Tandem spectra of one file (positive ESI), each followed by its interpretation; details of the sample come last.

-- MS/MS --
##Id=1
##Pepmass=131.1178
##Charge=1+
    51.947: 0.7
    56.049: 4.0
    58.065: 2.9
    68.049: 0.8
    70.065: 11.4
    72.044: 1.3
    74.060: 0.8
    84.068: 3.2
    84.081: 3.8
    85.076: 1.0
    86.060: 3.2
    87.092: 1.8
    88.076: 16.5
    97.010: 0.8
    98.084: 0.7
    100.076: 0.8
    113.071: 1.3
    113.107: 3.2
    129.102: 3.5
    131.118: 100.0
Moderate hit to 1-Piperazineethanol, OCCN1CCNCC1; C6H14N2O as [M+H]+. The formula is firmer than the structure. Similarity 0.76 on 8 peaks. RT 501 s. Collision energy 35.

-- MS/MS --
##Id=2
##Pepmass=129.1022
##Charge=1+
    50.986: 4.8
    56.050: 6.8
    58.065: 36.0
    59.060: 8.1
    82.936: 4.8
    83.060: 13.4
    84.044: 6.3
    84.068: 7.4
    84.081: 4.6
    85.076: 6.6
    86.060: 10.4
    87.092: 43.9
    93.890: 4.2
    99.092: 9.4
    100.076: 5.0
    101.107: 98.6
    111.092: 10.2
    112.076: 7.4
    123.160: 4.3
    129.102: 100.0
Likely formula C6H12N2O ([M+H]+, ion C6H13N2O+). RT 498 s. Collision energy 35.
Structure candidates for C6H12N2O [M+H]+, most likely first: 4-methylpiperazine-1-carbaldehyde, CN1CCN(C=O)CC1: 35% | 1-Acetylpiperazine, CC(=O)N1CCNCC1: 4% | none of these: 61%

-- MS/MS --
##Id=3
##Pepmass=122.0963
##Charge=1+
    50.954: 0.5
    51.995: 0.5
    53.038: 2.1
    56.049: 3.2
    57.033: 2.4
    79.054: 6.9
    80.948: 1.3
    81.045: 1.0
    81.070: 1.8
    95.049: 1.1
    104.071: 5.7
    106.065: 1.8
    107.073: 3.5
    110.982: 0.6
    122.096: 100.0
Likely formula C8H11N ([M+H]+, ion C8H12N+). Class: Pyridines and derivatives. RT 500 s. Collision energy 35.
Structure candidates for C8H11N [M+H]+, most likely first: 2,4,6-Trimethylpyridine, Cc1cc(C)nc(C)c1: 40% | 2,3,6-trimethylpyridine, Cc1ccc(C)c(C)n1: 6% | none of these: 54%

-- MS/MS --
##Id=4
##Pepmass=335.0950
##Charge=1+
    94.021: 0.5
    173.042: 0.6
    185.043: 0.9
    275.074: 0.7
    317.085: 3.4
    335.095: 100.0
Likely formula C11H20O10 ([M+Na]+, ion C11H20NaO10+). RT 499 s. Collision energy 35.
Structure candidates for C11H20O10 [M+Na]+, most likely first: Gaxilose, O=CC(O)C(O)C(CO)OC1OC(CO)C(O)C(O)C1O: 26% | Galactose-beta-1,4-xylose, OCC1OC(OC2COC(O)C(O)C2O)C(O)C(O)C1O: 10% | O=CC(O)C(O)C(O)COC1OC(CO)C(O)C(O)C1O: 6% | 2-O-b-Galactopyranosyl-xylose, OCC1OC(OC2C(O)OCC(O)C2O)C(O)C(O)C1O: 5% | beta-Gal-(1->3)-Ara, OCC1OC(OC2C(O)COC(O)C2O)C(O)C(O)C1O: 5% | none of these: 48%

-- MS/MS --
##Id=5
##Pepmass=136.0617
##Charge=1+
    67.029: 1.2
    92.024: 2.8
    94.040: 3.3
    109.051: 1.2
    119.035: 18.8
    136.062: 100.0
Level 2: Adenine | C5H5N5 | [M+H]+ | Nc1ncnc2[nH]cnc12. Belongs to Imidazopyrimidines. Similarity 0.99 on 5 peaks. RT 496 s. Collision energy 35.

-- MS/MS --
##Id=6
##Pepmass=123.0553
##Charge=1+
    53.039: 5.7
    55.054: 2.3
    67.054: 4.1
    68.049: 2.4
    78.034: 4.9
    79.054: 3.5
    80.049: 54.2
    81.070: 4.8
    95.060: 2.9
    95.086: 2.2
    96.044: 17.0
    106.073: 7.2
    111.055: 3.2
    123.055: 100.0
C6H6N2O, [M+H]+: Nicotinamide or an isomer (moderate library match). c1ncccc1C(N)=O Ambiguous: Isonicotinamide (NC(=O)c1ccncc1) fits too. Class: Organoheterocyclic compounds / Pyridines and derivatives. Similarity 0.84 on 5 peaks. RT 502 s. Collision energy 35.

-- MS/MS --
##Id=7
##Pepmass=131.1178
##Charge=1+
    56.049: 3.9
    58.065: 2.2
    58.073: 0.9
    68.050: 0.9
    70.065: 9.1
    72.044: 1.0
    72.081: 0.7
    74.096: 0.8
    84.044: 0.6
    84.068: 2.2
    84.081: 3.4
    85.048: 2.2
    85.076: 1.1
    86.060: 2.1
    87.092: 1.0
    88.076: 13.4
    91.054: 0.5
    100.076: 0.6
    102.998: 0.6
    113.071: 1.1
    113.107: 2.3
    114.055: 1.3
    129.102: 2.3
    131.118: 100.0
[M+H]+ of C6H14N2O. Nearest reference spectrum 1-Piperazineethanol, OCCN1CCNCC1; the fit is partial, so an isomer is as likely. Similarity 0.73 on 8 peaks. RT 496 s. Collision energy 35.

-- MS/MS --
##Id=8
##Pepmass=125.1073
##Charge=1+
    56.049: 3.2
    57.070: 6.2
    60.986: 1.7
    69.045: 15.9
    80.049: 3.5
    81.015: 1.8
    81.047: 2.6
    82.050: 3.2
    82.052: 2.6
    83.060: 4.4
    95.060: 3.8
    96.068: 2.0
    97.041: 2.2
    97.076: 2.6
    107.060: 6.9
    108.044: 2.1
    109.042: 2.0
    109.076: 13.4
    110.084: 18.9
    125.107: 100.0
The ion is C7H13N2+. RT 501 s. Collision energy 35.

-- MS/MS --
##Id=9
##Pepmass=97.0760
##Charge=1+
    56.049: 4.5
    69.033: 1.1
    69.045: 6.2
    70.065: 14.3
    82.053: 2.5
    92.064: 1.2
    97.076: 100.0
The ion is C5H9N2+. RT 497 s. Collision energy 35.

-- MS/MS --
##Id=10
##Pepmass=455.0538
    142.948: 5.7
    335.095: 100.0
No annotation. RT 495 s. Collision energy 35.

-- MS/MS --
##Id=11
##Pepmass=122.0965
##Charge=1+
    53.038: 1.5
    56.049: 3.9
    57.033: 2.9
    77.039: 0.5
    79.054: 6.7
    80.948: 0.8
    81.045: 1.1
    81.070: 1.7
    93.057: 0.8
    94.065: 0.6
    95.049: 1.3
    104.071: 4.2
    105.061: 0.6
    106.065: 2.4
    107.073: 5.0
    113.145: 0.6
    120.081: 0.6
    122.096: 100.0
Likely formula C8H11N ([M+H]+, ion C8H12N+). Class: Pyridines and derivatives. RT 495 s. Collision energy 35.
Structure candidates for C8H11N [M+H]+, most likely first: 2,4,6-Trimethylpyridine, Cc1cc(C)nc(C)c1: 40% | 2,3,6-trimethylpyridine, Cc1ccc(C)c(C)n1: 6% | none of these: 54%

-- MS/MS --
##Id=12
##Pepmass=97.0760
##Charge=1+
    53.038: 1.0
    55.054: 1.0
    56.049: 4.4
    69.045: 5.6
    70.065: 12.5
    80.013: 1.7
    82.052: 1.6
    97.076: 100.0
The ion is C5H9N2+. RT 501 s. Collision energy 35.

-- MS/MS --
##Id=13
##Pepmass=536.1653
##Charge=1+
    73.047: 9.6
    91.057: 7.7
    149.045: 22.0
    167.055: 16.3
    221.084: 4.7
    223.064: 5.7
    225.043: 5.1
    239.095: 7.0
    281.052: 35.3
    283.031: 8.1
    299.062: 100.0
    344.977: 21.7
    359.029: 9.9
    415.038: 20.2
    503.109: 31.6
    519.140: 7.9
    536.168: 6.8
Unknown. RT 502 s. Collision energy 35.

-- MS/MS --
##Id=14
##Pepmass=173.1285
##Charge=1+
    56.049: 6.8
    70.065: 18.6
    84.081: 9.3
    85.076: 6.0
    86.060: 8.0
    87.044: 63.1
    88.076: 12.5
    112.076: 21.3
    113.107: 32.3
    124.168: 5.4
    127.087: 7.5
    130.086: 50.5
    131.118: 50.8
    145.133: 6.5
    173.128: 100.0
The ion is C8H17N2O2+. RT 498 s. Collision energy 35.

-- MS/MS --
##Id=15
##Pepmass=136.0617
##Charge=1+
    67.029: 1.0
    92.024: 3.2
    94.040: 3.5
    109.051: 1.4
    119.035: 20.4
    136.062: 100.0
C5H5N5, seen as [M+H]+. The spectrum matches Adenine, Nc1ncnc2[nH]cnc12 (MSI level 2). Isomers are not excluded. Class: Organoheterocyclic compounds > Imidazopyrimidines. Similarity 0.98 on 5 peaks. RT 500 s. Collision energy 35.

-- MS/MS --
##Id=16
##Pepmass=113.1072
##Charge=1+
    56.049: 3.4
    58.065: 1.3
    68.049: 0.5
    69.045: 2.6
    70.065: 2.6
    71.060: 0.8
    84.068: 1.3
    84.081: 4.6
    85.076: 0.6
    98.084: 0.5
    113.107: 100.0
Level 3: C6H12N2 | [M+H]+ | 1,4-Diazabicyclo[2.2.2]octane or isomer | C1CN2CCN1CC2. Class: Diazinanes. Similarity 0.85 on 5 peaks. Possibly an in-source product of scan 14. RT 499 s. Collision energy 35.

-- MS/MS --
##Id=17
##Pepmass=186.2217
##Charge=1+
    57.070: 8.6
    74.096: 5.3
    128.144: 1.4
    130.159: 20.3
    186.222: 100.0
The ion is C12H28N+. Class: Organonitrogen compounds. RT 499 s. Collision energy 35.

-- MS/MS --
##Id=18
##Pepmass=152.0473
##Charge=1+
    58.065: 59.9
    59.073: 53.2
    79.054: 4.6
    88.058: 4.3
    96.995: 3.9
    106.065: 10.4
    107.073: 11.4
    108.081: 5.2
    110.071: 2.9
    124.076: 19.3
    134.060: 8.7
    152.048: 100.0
The ion is C6H11KNO+. This ion alone may not settle the call. RT 497 s. Collision energy 35.

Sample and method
Organism or sample type: Homo sapiens
Acquired on: Thermo Orbitrap Fusion Lumos Tribrid
Clinical group: leukemia
Material: pre-infusion CD19 CAR-T cells
Method: HILIC positive mode
Sample: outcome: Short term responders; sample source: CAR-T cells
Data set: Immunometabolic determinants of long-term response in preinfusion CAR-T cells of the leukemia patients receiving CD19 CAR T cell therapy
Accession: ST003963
